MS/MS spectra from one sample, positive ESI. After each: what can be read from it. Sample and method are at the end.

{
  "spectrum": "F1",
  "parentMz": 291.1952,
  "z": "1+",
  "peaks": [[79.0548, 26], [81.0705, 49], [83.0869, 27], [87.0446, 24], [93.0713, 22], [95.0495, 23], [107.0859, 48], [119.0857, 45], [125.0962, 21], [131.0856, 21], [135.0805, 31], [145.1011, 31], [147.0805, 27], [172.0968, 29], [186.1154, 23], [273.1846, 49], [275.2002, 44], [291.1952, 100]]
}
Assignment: The ion is C18H27O3+. RT 268 s.
Fragment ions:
- 291.1952: C18H27O3+ precursor
- 273.1846: C18H25O2+ (H2O lost)
- 147.0805: C10H11O+
- 145.1011: C11H13+
- 135.0805: C9H11O+
- 131.0856: C10H11+
- 125.0962: C8H13O+
- 119.0857: C9H11+
- 107.0859: C8H11+
- 95.0495: C6H7O+
- 87.0446: C4H7O2+
- 81.0705: C6H9+
- 79.0548: C6H7+

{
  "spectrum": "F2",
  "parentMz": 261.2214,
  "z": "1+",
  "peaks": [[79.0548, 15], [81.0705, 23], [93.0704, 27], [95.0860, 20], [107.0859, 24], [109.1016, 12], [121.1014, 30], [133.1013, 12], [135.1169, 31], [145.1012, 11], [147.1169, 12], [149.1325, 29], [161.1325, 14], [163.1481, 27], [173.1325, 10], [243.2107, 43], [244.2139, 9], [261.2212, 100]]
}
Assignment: The ion is C18H29O+. Possibly formed in the source. RT 304 s.
Fragment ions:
- 261.2212: C18H29O+ precursor
- 243.2107: C18H27+ (H2O lost)
- 173.1325: C13H17+ (C5H12O lost)
- 163.1481: C12H19+ (C6H10O lost)
- 161.1325: C12H17+
- 149.1325: C11H17+
- 147.1169: C11H15+
- 145.1012: C11H13+
- 135.1169: C10H15+
- 133.1013: C10H13+
- 121.1014: C9H13+
- 109.1016: C8H13+
- 107.0859: C8H11+
- 95.0860: C7H11+
- 93.0704: C7H9+
- 81.0705: C6H9+
- 79.0548: C6H7+

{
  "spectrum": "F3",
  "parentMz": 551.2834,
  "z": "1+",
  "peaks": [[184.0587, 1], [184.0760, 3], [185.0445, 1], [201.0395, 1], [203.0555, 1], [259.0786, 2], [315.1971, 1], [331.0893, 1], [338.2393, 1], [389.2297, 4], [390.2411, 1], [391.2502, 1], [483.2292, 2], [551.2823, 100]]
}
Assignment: No annotation. RT 264 s.

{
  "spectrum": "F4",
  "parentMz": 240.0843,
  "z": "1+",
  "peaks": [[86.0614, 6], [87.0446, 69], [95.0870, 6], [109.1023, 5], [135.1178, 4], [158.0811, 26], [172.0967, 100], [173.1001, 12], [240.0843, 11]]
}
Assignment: Likely formula C9H15NO5 ([M+Na]+, ion C9H15NNaO5+). Class: Carboxylic acids and derivatives. This ion alone may not settle the call. RT 250 s.
Fragment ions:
- 240.0843: C9H15NNaO5+ precursor
- 172.0967: C8H14NO3+ (CHNaO2 lost)
- 158.0811: C7H12NO3+ (C2H3NaO2 lost)
- 109.1023: C8H13+
- 87.0446: C4H7O2+

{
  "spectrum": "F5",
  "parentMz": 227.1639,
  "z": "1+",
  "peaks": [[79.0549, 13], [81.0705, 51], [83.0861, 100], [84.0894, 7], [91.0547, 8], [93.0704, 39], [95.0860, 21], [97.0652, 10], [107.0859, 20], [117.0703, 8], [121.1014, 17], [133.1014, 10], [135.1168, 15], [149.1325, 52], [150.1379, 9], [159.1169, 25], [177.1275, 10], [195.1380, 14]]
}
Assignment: The ion is C13H23O3+. RT 302 s.
Fragment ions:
- 195.1380: C12H19O2+ (CH4O lost)
- 177.1275: C12H17O+ (CH6O2 lost)
- 159.1169: C12H15+ (CH8O3 lost)
- 149.1325: C11H17+ (C2H6O3 lost)
- 135.1168: C10H15+ (C3H8O3 lost)
- 133.1014: C10H13+ (C3H10O3 lost)
- 121.1014: C9H13+
- 117.0703: C9H9+
- 107.0859: C8H11+
- 97.0652: C6H9O+
- 95.0860: C7H11+
- 93.0704: C7H9+
- 91.0547: C7H7+
- 83.0861: C6H11+
- 81.0705: C6H9+
- 79.0549: C6H7+

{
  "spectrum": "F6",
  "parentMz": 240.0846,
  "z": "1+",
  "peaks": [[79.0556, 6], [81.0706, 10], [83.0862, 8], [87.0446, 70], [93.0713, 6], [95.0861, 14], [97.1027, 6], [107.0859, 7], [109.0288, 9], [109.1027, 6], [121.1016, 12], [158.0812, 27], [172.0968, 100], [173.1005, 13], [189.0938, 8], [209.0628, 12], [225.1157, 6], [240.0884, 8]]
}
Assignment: Likely formula C9H15NO5 ([M+Na]+, ion C9H15NNaO5+). Class: Carboxylic acids and derivatives. This ion alone may not settle the call. RT 279 s.
Fragment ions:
- 172.0968: C8H14NO3+ (CHNaO2 lost)
- 158.0812: C7H12NO3+ (C2H3NaO2 lost)
- 109.0288: C6H5O2+
- 107.0859: C8H11+
- 95.0861: C7H11+
- 87.0446: C4H7O2+
- 83.0862: C6H11+
- 81.0706: C6H9+

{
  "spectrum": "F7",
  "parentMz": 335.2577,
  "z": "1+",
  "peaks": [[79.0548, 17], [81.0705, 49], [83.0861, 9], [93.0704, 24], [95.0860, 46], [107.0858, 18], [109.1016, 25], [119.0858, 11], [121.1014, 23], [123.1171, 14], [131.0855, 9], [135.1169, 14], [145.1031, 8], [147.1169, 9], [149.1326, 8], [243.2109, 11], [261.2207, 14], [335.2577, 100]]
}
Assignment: The ion is C21H35O3+. RT 292 s.
Fragment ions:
- 335.2577: C21H35O3+ precursor
- 261.2207: C18H29O+ (C3H6O2 lost)
- 243.2109: C18H27+ (C3H8O3 lost)
- 149.1326: C11H17+
- 147.1169: C11H15+
- 135.1169: C10H15+
- 131.0855: C10H11+
- 123.1171: C9H15+
- 121.1014: C9H13+
- 119.0858: C9H11+
- 109.1016: C8H13+
- 107.0858: C8H11+
- 95.0860: C7H11+
- 93.0704: C7H9+
- 83.0861: C6H11+
- 81.0705: C6H9+
- 79.0548: C6H7+

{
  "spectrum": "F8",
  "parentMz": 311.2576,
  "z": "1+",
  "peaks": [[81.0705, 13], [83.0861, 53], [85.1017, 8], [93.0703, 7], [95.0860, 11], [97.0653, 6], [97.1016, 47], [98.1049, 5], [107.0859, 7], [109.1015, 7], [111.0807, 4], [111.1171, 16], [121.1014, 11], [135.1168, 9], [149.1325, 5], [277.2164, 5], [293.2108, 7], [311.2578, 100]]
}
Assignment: The ion is C19H35O3+. RT 310 s.
Fragment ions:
- 311.2578: C19H35O3+ precursor
- 277.2164: C18H29O2+ (CH6O lost)
- 149.1325: C11H17+
- 135.1168: C10H15+
- 121.1014: C9H13+
- 111.1171: C8H15+
- 111.0807: C7H11O+
- 109.1015: C8H13+
- 107.0859: C8H11+
- 97.1016: C7H13+
- 97.0653: C6H9O+
- 95.0860: C7H11+
- 93.0703: C7H9+
- 85.1017: C6H13+
- 83.0861: C6H11+
- 81.0705: C6H9+

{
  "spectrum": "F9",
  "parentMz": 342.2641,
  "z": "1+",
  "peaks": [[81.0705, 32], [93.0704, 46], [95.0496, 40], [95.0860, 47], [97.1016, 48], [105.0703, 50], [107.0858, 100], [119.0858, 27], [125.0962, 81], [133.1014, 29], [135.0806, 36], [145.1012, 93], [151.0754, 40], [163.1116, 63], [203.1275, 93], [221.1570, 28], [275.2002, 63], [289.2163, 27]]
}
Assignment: The ion is C19H36NO4+. RT 307 s.
Fragment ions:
- 289.2163: C19H29O2+ (2 H2O + NH3 lost)
- 275.2002: C18H27O2+ (CH9NO2 lost)
- 203.1275: C10H19O4+
- 163.1116: C11H15O+
- 151.0754: C9H11O2+
- 145.1012: C11H13+
- 135.0806: C9H11O+
- 133.1014: C10H13+
- 125.0962: C8H13O+
- 119.0858: C9H11+
- 107.0858: C8H11+
- 105.0703: C8H9+
- 97.1016: C7H13+
- 95.0860: C7H11+
- 95.0496: C6H7O+
- 93.0704: C7H9+
- 81.0705: C6H9+

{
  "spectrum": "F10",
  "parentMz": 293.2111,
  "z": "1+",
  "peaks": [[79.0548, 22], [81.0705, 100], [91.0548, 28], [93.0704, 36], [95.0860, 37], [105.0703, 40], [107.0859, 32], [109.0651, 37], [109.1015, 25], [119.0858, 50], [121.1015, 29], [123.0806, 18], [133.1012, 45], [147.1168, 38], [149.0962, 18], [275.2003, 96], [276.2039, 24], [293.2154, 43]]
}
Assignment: Likely formula C18H28O3 ([M+H]+, ion C18H29O3+). RT 287 s.
Fragment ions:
- 275.2003: C18H27O2+ (H2O lost)
- 149.0962: C10H13O+
- 147.1168: C11H15+
- 133.1012: C10H13+
- 123.0806: C8H11O+
- 121.1015: C9H13+
- 119.0858: C9H11+
- 109.1015: C8H13+
- 109.0651: C7H9O+
- 107.0859: C8H11+
- 105.0703: C8H9+
- 95.0860: C7H11+
- 93.0704: C7H9+
- 91.0548: C7H7+
- 81.0705: C6H9+
- 79.0548: C6H7+

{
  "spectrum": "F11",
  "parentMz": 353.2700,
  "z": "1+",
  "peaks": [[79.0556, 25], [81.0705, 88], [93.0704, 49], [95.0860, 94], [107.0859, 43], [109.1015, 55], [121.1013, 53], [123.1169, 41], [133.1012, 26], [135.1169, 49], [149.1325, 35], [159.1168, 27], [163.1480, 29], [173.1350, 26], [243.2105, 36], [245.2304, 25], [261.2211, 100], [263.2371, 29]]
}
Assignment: The ion is C21H37O4+. Class: Fatty Acyls. RT 302 s.
Fragment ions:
- 263.2371: C18H31O+ (C3H6O3 lost)
- 261.2211: C18H29O+ (C3H8O3 lost)
- 243.2105: C18H27+
- 163.1480: C12H19+
- 159.1168: C12H15+
- 149.1325: C11H17+
- 135.1169: C10H15+
- 133.1012: C10H13+
- 123.1169: C9H15+
- 121.1013: C9H13+
- 109.1015: C8H13+
- 107.0859: C8H11+
- 95.0860: C7H11+
- 93.0704: C7H9+
- 81.0705: C6H9+

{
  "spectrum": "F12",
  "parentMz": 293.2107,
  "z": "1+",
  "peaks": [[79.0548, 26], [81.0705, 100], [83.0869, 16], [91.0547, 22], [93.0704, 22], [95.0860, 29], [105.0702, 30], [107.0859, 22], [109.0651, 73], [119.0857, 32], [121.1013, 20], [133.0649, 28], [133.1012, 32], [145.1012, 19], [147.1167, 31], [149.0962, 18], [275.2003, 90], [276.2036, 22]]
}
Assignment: The ion is C18H29O3+. RT 294 s.
Fragment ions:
- 275.2003: C18H27O2+ (H2O lost)
- 149.0962: C10H13O+
- 147.1167: C11H15+
- 145.1012: C11H13+
- 133.1012: C10H13+
- 133.0649: C9H9O+
- 121.1013: C9H13+
- 119.0857: C9H11+
- 109.0651: C7H9O+
- 107.0859: C8H11+
- 105.0702: C8H9+
- 95.0860: C7H11+
- 93.0704: C7H9+
- 91.0547: C7H7+
- 81.0705: C6H9+
- 79.0548: C6H7+

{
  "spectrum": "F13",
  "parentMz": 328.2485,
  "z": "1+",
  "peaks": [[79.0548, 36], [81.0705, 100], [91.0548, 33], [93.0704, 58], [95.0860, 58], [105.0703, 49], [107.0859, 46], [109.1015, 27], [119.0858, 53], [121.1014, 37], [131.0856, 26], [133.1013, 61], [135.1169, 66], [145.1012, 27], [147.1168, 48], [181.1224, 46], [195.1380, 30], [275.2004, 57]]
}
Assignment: The ion is C18H34NO4+. RT 285 s.
Fragment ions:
- 275.2004: C18H27O2+ (2 H2O + NH3 lost)
- 195.1380: C12H19O2+
- 181.1224: C11H17O2+
- 147.1168: C11H15+
- 145.1012: C11H13+
- 135.1169: C10H15+
- 133.1013: C10H13+
- 131.0856: C10H11+
- 121.1014: C9H13+
- 119.0858: C9H11+
- 109.1015: C8H13+
- 107.0859: C8H11+
- 105.0703: C8H9+
- 95.0860: C7H11+
- 93.0704: C7H9+
- 91.0548: C7H7+
- 81.0705: C6H9+
- 79.0548: C6H7+

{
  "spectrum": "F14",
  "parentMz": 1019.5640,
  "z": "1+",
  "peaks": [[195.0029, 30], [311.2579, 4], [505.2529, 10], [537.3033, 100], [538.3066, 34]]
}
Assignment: No confident match or formula. RT 309 s.

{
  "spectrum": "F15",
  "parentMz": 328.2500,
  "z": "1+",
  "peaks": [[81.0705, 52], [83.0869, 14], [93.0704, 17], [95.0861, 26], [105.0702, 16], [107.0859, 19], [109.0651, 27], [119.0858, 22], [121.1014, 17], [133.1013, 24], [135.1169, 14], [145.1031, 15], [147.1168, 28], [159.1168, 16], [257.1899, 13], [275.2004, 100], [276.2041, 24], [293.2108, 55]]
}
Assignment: Likely formula C18H30O4 ([M+NH4]+, ion C18H34NO4+). RT 295 s.
Fragment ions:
- 293.2108: C18H29O3+ (H2O + NH3 lost)
- 275.2004: C18H27O2+ (2 H2O + NH3 lost)
- 257.1899: C18H25O+ (H9NO3 lost)
- 159.1168: C12H15+
- 147.1168: C11H15+
- 135.1169: C10H15+
- 133.1013: C10H13+
- 121.1014: C9H13+
- 119.0858: C9H11+
- 109.0651: C7H9O+
- 107.0859: C8H11+
- 105.0702: C8H9+
- 95.0861: C7H11+
- 93.0704: C7H9+
- 81.0705: C6H9+

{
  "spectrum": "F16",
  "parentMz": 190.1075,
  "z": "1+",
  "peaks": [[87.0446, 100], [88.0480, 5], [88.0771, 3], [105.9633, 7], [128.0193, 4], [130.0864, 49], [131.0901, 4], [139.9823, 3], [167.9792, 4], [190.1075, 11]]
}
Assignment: The ion is C8H16NO4+. Class: Carboxylic acids and derivatives. RT 261 s.
Fragment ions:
- 190.1075: C8H16NO4+ precursor
- 130.0864: C6H12NO2+ (C2H4O2 lost)
- 87.0446: C4H7O2+

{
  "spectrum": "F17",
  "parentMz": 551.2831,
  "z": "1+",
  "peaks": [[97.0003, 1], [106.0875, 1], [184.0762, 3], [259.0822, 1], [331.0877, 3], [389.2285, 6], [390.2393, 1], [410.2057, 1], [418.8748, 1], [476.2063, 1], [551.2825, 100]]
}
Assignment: No confident match or formula. RT 269 s.

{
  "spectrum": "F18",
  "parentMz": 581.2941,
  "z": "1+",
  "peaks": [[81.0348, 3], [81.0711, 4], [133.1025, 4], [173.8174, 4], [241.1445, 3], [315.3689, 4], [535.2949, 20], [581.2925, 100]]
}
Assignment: Not annotated. RT 281 s.

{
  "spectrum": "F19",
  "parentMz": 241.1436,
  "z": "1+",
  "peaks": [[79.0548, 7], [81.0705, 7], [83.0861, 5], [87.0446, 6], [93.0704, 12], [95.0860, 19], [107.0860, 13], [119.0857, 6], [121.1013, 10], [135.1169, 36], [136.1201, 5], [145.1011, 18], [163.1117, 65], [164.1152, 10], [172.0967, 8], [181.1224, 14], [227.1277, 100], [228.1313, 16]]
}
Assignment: Likely formula C13H20O4 ([M+H]+, ion C13H21O4+). RT 256 s.
Fragment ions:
- 227.1277: C12H19O4+ (CH2 lost)
- 181.1224: C11H17O2+ (C2H4O2 lost)
- 163.1117: C11H15O+ (C2H6O3 lost)
- 145.1011: C11H13+ (C2H8O4 lost)
- 135.1169: C10H15+
- 121.1013: C9H13+
- 119.0857: C9H11+
- 107.0860: C8H11+
- 95.0860: C7H11+
- 93.0704: C7H9+
- 87.0446: C4H7O2+
- 83.0861: C6H11+
- 81.0705: C6H9+
- 79.0548: C6H7+

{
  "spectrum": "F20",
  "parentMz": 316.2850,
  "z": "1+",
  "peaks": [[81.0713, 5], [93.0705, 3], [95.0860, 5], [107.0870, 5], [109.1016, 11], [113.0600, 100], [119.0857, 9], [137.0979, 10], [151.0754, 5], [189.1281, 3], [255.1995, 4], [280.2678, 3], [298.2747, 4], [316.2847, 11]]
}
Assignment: The ion is C18H38NO3+. RT 285 s.
Fragment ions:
- 316.2847: C18H38NO3+ precursor
- 119.0857: C9H11+
- 113.0600: C6H9O2+
- 109.1016: C8H13+
- 95.0860: C7H11+

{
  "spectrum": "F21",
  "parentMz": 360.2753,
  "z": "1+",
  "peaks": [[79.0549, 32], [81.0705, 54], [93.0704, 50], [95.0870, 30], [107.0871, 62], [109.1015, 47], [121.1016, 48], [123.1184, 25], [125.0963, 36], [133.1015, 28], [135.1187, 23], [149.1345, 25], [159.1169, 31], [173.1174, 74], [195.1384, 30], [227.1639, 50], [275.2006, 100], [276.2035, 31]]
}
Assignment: Likely formula C19H34O5 ([M+NH4]+, ion C19H38NO5+). RT 254 s.
Fragment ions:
- 275.2006: C18H27O2+ (CH11NO3 lost)
- 227.1639: C13H23O3+
- 195.1384: C12H19O2+
- 173.1174: C9H17O3+
- 159.1169: C12H15+
- 133.1015: C10H13+
- 125.0963: C8H13O+
- 121.1016: C9H13+
- 109.1015: C8H13+
- 93.0704: C7H9+
- 81.0705: C6H9+
- 79.0549: C6H7+

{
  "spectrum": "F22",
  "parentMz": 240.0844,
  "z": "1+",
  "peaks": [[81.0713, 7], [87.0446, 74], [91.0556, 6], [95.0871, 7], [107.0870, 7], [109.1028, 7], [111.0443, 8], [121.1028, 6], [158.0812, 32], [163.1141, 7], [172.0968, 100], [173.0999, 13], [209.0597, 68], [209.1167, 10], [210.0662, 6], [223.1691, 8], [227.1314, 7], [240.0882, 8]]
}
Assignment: Likely formula C9H15NO5 ([M+Na]+, ion C9H15NNaO5+). Class: Carboxylic acids and derivatives. This ion alone may not settle the call. RT 272 s.
Fragment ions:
- 172.0968: C8H14NO3+ (CHNaO2 lost)
- 158.0812: C7H12NO3+ (C2H3NaO2 lost)
- 111.0443: C6H7O2+
- 87.0446: C4H7O2+

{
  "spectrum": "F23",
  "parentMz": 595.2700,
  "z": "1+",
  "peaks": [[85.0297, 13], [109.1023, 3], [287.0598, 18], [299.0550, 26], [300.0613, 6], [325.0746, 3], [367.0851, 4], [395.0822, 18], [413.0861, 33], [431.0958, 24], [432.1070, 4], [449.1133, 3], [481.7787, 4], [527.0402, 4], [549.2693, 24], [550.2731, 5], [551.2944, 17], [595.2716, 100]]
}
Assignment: Unassigned. RT 274 s.

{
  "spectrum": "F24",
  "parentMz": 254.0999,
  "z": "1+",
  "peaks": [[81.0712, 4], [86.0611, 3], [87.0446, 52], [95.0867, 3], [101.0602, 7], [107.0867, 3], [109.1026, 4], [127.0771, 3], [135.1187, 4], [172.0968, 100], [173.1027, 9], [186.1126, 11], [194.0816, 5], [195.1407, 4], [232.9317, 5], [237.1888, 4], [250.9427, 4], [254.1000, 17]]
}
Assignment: Likely formula C10H17NO5 ([M+Na]+, ion C10H17NNaO5+). Class: Carboxylic acids and derivatives. This ion alone may not settle the call. RT 264 s.
Fragment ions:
- 254.1000: C10H17NNaO5+ precursor
- 194.0816: C10H12NO3+ (H5NaO2 lost)
- 186.1126: C9H16NO3+ (CHNaO2 lost)
- 172.0968: C8H14NO3+ (C2H3NaO2 lost)
- 101.0602: C5H9O2+
- 87.0446: C4H7O2+

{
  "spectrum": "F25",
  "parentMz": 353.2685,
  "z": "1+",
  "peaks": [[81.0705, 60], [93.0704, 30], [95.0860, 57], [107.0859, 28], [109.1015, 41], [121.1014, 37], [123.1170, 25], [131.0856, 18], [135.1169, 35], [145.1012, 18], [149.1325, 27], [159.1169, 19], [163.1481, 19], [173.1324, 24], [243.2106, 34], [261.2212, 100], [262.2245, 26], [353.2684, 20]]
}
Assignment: The ion is C21H37O4+. Class: Fatty Acyls. RT 290 s.
Fragment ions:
- 353.2684: C21H37O4+ precursor
- 261.2212: C18H29O+ (C3H8O3 lost)
- 243.2106: C18H27+
- 173.1324: C13H17+
- 163.1481: C12H19+
- 159.1169: C12H15+
- 149.1325: C11H17+
- 145.1012: C11H13+
- 135.1169: C10H15+
- 131.0856: C10H11+
- 123.1170: C9H15+
- 121.1014: C9H13+
- 109.1015: C8H13+
- 107.0859: C8H11+
- 95.0860: C7H11+
- 93.0704: C7H9+
- 81.0705: C6H9+

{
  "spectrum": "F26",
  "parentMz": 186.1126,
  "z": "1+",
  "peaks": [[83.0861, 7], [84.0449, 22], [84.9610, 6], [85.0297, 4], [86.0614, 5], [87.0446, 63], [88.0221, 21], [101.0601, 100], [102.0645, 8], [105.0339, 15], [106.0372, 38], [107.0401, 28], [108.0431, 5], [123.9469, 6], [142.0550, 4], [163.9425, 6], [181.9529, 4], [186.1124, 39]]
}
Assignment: The ion is C9H16NO3+. RT 288 s.
Fragment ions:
- 186.1124: C9H16NO3+ precursor
- 105.0339: C7H5O+ (C2H11NO2 lost)
- 101.0601: C5H9O2+ (C4H7NO lost)
- 87.0446: C4H7O2+ (C5H9NO lost)
- 84.0449: C4H6NO+
- 83.0861: C6H11+

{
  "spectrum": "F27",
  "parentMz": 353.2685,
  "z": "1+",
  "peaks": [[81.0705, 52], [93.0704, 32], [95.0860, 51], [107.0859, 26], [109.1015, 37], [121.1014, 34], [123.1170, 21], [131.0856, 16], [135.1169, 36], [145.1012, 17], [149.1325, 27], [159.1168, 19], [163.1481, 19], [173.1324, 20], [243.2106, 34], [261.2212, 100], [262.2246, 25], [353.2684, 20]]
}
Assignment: The ion is C21H37O4+. Class: Fatty Acyls. RT 308 s.
Fragment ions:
- 353.2684: C21H37O4+ precursor
- 261.2212: C18H29O+ (C3H8O3 lost)
- 243.2106: C18H27+
- 173.1324: C13H17+
- 163.1481: C12H19+
- 159.1168: C12H15+
- 149.1325: C11H17+
- 145.1012: C11H13+
- 135.1169: C10H15+
- 131.0856: C10H11+
- 123.1170: C9H15+
- 121.1014: C9H13+
- 109.1015: C8H13+
- 107.0859: C8H11+
- 95.0860: C7H11+
- 93.0704: C7H9+
- 81.0705: C6H9+

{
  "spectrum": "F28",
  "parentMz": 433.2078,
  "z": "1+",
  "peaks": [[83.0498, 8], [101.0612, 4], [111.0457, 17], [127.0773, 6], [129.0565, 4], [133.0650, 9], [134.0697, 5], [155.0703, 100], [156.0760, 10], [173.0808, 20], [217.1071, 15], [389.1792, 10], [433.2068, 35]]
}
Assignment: No annotation. RT 276 s.

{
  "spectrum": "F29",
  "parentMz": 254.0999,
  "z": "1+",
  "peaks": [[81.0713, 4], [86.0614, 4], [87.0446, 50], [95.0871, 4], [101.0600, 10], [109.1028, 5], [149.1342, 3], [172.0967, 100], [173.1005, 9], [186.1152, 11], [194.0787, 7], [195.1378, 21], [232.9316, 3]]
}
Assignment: Likely formula C10H17NO5 ([M+Na]+, ion C10H17NNaO5+). Class: Carboxylic acids and derivatives. This ion alone may not settle the call. RT 258 s.
Fragment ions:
- 194.0787: C8H13NNaO3+ (C2H4O2 lost)
- 172.0967: C8H14NO3+ (C2H3NaO2 lost)
- 101.0600: C5H9O2+
- 87.0446: C4H7O2+

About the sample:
Organism: Zea mays
Mass spectrometer: Q-Exactive
Method: Q-Exactive LC-MS/MS
Health: healthy
Study: 3D-Maize I
